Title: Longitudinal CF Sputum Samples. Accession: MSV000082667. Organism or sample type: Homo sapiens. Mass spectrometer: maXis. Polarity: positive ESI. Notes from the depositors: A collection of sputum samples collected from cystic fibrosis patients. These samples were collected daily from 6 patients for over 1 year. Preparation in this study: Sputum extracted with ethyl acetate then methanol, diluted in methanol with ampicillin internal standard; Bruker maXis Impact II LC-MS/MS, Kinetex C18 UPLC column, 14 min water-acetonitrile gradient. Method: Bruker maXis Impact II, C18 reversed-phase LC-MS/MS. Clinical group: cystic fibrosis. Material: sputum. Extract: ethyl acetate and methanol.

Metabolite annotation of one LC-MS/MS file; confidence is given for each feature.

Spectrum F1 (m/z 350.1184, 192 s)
106.0611 999
113.9963 129
114.0328 82
118.0625 179
146.0591 95 C9H8NO+
160.0410 254 C6H10NO2S+ (C10H10N2O2 lost)
164.0472 102 C4H10N3O2S+ (C12H10O2 lost)
165.0602 62
174.0542 164 C10H8NO2+ (C6H12N2O2S lost)
192.0467 143 C10H10NOS+ (C6H10N2O3 lost)
ID: Ampicillin, C16H19N3O4S, [M+H]+, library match (level 2). SMILES CC1(C)SC2C(N=C(O)C(N)c3ccccc3)C(=O)N2C1C(=O)O. Belongs to Lactams.

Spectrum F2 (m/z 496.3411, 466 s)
86.0916 109
104.1039 434
123.0377 170
123.0797 65 C8H11O+
124.9978 154
184.0721 999 C5H15NO4P+
251.1319 64
267.1189 101
313.2817 68
496.3443 129 C24H51NO7P+ (precursor)
ID: Composition C24H51NO7P+; not identified further. Class: Glycerophospholipids. Estimated probability 0.99.

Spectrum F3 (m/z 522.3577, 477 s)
86.0899 156
104.1031 430
124.9950 145
181.0802 50
184.0712 999 C5H15NO4P+
185.0769 88
258.1086 56 C8H21NO6P+
339.2918 81
504.3442 57 C26H51NO6P+ (H2O lost)
522.3578 62 C26H53NO7P+ (precursor)
ID: C26H52NO7P, seen as [M+H]+: LPC 18:1. The chain is known only by its carbons and double bonds.

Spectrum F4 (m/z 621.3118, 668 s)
215.1427 199 C15H19O+
223.0515 812 C11H12O3P+
271.2068 302 C19H27O+
279.1151 755
280.1187 140
335.1774 221
453.1246 537 C21H27O7P2+ (C12H24 lost)
454.1286 156
509.1873 999 C25H35O7P2+ (C8H16 lost)
510.1921 262
ID: C33H51O7P2+; most likely C33H50O7P2 as [M+H]+. No structure assigned. Class: Benzene and substituted derivatives. Estimated probability 0.94.
Candidates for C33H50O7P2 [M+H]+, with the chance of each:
CC(C)(C)c1ccc(OP2OCC3(CO2)COP(=O)(Oc2ccc(C(C)(C)C)cc2C(C)(C)C)OC3)c(C(C)(C)C)c1 0.30
CC(C)(C)c1ccc(OP2(=O)OCC3(CO2)COP(=O)(c2ccc(C(C)(C)C)cc2C(C)(C)C)OC3)c(C(C)(C)C)c1 (in silico) 0.04
not listed 0.66

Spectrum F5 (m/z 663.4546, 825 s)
193.0820 107
197.0783 117
255.1224 116
383.1479 107
439.2055 461 C26H32O4P+
495.2676 999 C30H40O4P+ (C12H24 lost)
496.2718 289
551.3297 480 C34H48O4P+ (C8H16 lost)
552.3346 227
607.3899 203 C38H56O4P+ (C4H8 lost)
ID: [M+H]+ of C42H63O4P. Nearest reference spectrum Tris(2,4-di-tert-butylphenyl)phosphate, CC(C)(C)c1cc(C(C)(C)C)ccc1OP(=O)(Oc1ccc(C(C)(C)C)cc1C(C)(C)C)Oc1ccc(C(C)(C)C)cc1C(C)(C)C; the fit is partial, so an isomer is as likely. (Organic phosphoric acids and derivatives)
